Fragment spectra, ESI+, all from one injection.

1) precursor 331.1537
91.0548;359 = C7H7+,
98.9847;357,
119.0495;212 = C8H7O+,
129.0701;181 = C10H9+,
137.0597;900 = C8H9O2+,
149.0597;167 = C9H9O2+,
151.0754;999 = C9H11O2+,
161.0599;180 = C10H9O2+,
163.0754;238 = C10H11O2+,
167.0855;199 = C13H11+,
189.0910;354 = C12H13O2+,
195.0804;321 = C14H11O+,
227.1065;307 = C15H15O2+,
253.0862;162 = C16H13O3+,
253.1222;167 = C17H17O2+,
255.1015;315 = C16H15O3+,
285.1120;237 = C17H17O4+,
287.1279;471 = C17H19O4+
Interpretation: The ion is C19H23O5+. (p = 1.00). Energy setting: 27.5.

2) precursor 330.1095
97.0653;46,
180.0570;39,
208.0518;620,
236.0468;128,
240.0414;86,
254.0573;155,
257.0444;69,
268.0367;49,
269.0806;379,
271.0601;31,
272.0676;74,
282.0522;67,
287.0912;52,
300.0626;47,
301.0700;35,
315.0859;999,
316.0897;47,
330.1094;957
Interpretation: No annotation. Energy setting: 27.5.

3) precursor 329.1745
57.0344;132 = C3H5O+,
69.0707;189 = C5H9+,
79.0549;206 = C6H7+,
81.0703;133 = C6H9+,
97.0652;280 = C6H9O+,
98.9846;310,
185.0960;175 = C13H13O+,
197.0961;135 = C14H13O+,
201.0904;182 = C13H13O2+,
203.0702;127 = C12H11O3+,
213.0909;216 = C14H13O2+,
214.0986;231 = C14H14O2+•,
215.1066;839 = C14H15O2+,
232.1092;225 = C14H16O3+•,
233.1167;146 = C14H17O3+,
287.1274;284 = C17H19O4+,
311.1638;268 = C20H23O3+,
329.1746;999 = precursor
Interpretation: The ion is C20H25O4+. (p = 1.00). Energy setting: 27.5.

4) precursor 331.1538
91.0548;313 = C7H7+,
98.9846;340,
119.0493;206 = C8H7O+,
129.0698;166 = C10H9+,
137.0597;963 = C8H9O2+,
149.0596;196 = C9H9O2+,
151.0754;999 = C9H11O2+,
163.0755;208 = C10H11O2+,
165.0699;160 = C13H9+,
167.0856;220 = C13H11+,
189.0910;367 = C12H13O2+,
195.0804;296 = C14H11O+,
227.1065;330 = C15H15O2+,
253.0858;168 = C16H13O3+,
253.1224;184 = C17H17O2+,
255.1015;319 = C16H15O3+,
285.1121;187 = C17H17O4+,
287.1278;485 = C17H19O4+
Interpretation: The ion is C19H23O5+. (p = 1.00). Energy setting: 27.5.

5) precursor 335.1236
69.0706;999 = C5H9+,
81.0705;54 = C6H9+,
97.0653;172 = C6H9O+,
122.0601;85 = C7H8NO+,
140.0706;93 = C7H10NO2+,
150.0550;881 = C8H8NO2+,
166.0499;315 = C8H8NO3+,
176.0344;78 = C9H6NO3+,
200.1072;51 = C13H14NO+,
202.1225;52 = C13H16NO+,
218.1176;168 = C13H16NO2+,
228.1019;102 = C14H14NO2+,
246.1124;138 = C14H16NO3+,
271.1078;54 = C15H15N2O3+,
287.1025;176 = C15H15N2O4+,
289.1185;56 = C15H17N2O4+,
317.1130;177 = C16H17N2O5+,
335.1235;71 = precursor
Interpretation: The ion is C16H19N2O6+. (p = 0.95). Energy setting: 27.5.

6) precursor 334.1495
57.0343;28,
61.0292;32,
69.0343;69 = C4H5O+,
81.0341;41 = C5H5O+,
85.0290;268 = C4H5O2+,
91.0547;98 = C7H7+,
97.0289;100 = C5H5O2+,
109.0288;32,
119.0497;55 = C8H7O+,
127.0392;52 = C6H7O3+,
137.0598;999 = C8H9O2+,
138.0632;28,
145.0497;97 = C6H9O4+,
155.0702;76 = C8H11O3+,
159.0918;26,
163.0387;24,
180.0867;29,
317.1137;38
Interpretation: C14H24NO8+; most likely C14H20O8 as [M+NH4]+. No structure assigned. Class: Organooxygen compounds. (p = 0.98). Energy setting: 27.5.
Ranked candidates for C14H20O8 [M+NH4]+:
0.20 2-Hydroxy-4-(2-hydroxyethyl)phenyl-beta-D-glucopyranoside, OCCc1ccc(OC2OC(CO)C(O)C(O)C2O)c(O)c1
0.09 Cimidahurinine, OCCc1ccc(O)c(OC2OC(CO)C(O)C(O)C2O)c1
0.71 other

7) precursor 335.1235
69.0706;999 = C5H9+,
97.0653;165 = C6H9O+,
122.0602;92 = C7H8NO+,
138.0549;68 = C7H8NO2+,
140.0705;74 = C7H10NO2+,
150.0550;782 = C8H8NO2+,
166.0499;319 = C8H8NO3+,
176.0341;75 = C9H6NO3+,
200.1073;74 = C13H14NO+,
202.1223;72 = C13H16NO+,
218.1175;286 = C13H16NO2+,
228.1022;156 = C14H14NO2+,
246.1124;223 = C14H16NO3+,
287.1027;75 = C15H15N2O4+,
289.1181;123 = C15H17N2O4+,
299.1021;67 = C16H15N2O4+,
317.1132;245 = C16H17N2O5+,
335.1235;181 = precursor
Interpretation: The ion is C16H19N2O6+. (p = 0.95). Energy setting: 27.5.

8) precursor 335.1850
79.0549;315 = C6H7+,
81.0705;436 = C6H9+,
91.0547;518 = C7H7+,
93.0704;370 = C7H9+,
95.0860;289 = C7H11+,
105.0702;739 = C8H9+,
117.0701;284 = C9H9+,
119.0857;413 = C9H11+,
129.0700;276 = C10H9+,
131.0856;542 = C10H11+,
141.0698;311 = C11H9+,
143.0856;381 = C11H11+,
145.1012;425 = C11H13+,
155.0855;800 = C12H11+,
157.1010;282 = C12H13+,
169.1011;495 = C13H13+,
197.1324;797 = C15H17+,
215.1430;999 = C15H19O+
Interpretation: The ion is C19H27O5+. (p = 1.00). Energy setting: 27.5.

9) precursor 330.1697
91.0547;12 = C7H7+ benzyl/tropylium,
115.0545;42 = C9H7+,
119.0490;11 = C8H7O+,
122.0364;13,
137.0598;333 = C8H9O2+ (*Cc1ccc(OC)c(O)c1),
143.0491;171 = C10H7O+,
151.0754;40 = C9H11O2+,
160.0519;22,
175.0755;132 = C11H11O2+,
177.0786;107 = C10H11NO2+•,
179.0854;14,
192.1019;999 = C11H14NO2+ (*C1c2cc(O)c(OC)cc2CCN1C),
195.0804;11 = C14H11O+,
207.0800;28,
239.1059;20,
267.1011;29 = C17H15O3+,
299.1280;60 = C18H19O4+,
330.1699;456 = precursor
Interpretation: Level 2: Reticuline | C19H23NO4 | [M+H]+ | Oc1cc(CC2c3cc(O)c(OC)cc3CCN2C)ccc1OC. Energy setting: 27.5.

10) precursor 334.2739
67.0551;426 = C5H7+,
69.0707;204 = C5H9+,
71.0864;137 = C5H11+,
72.0452;731 = C3H6NO+,
79.0549;226 = C6H7+,
81.0705;402 = C6H9+,
91.0549;153 = C7H7+,
93.0705;296 = C7H9+,
95.0498;202 = C6H7O+,
95.0861;387 = C7H11+,
105.0704;141 = C8H9+,
107.0860;143 = C8H11+,
109.0651;227 = C7H9O+,
114.0917;175 = C6H12NO+,
165.1275;999 = C11H17O+,
182.1548;127 = C11H20NO+,
236.2007;398 = C15H26NO+,
334.2744;452 = precursor
Interpretation: The ion is C21H36NO2+. (p = 0.97). Energy setting: 27.5.

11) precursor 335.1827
69.9974;63,
105.0704;27 = C8H9+,
131.0852;22 = C10H11+,
139.0364;51 = C5H8NaO3+,
145.1010;30 = C11H13+,
155.0853;26 = C12H11+,
159.1167;25 = C12H15+,
197.1328;50 = C15H17+,
215.1433;115 = C15H19O+,
235.0634;39,
263.0575;29,
275.1619;77 = C15H24NaO3+,
291.0506;45,
292.0605;83,
317.1708;21,
320.0547;55,
321.0638;99,
335.1827;999 = precursor
Interpretation: C17H28NaO5+; most likely C17H28O5 as [M+Na]+. No structure assigned. (p = 0.93). Energy setting: 27.5.

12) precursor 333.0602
95.0495;14,
98.9847;14,
109.0285;20,
123.0443;17,
137.0235;59 = C7H5O3+,
161.0232;41 = C9H5O3+,
179.0339;43 = C9H7O4+,
185.0597;15,
241.0501;32,
243.0653;25,
244.0368;97,
259.0607;21,
261.0747;13,
269.0443;31,
271.0598;42 = C15H11O5+,
287.0549;999 = C15H11O6+,
288.0587;43,
289.0706;17
Interpretation: The ion is C16H13O8+. (p = 0.98). Energy setting: 27.5.

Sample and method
Source given for the study: Liriodendron chinense
Mass spectrometer: Q Exactive
Title: Reference metabolome of Liriodendron chinense, several tissues, redundant spectra removed
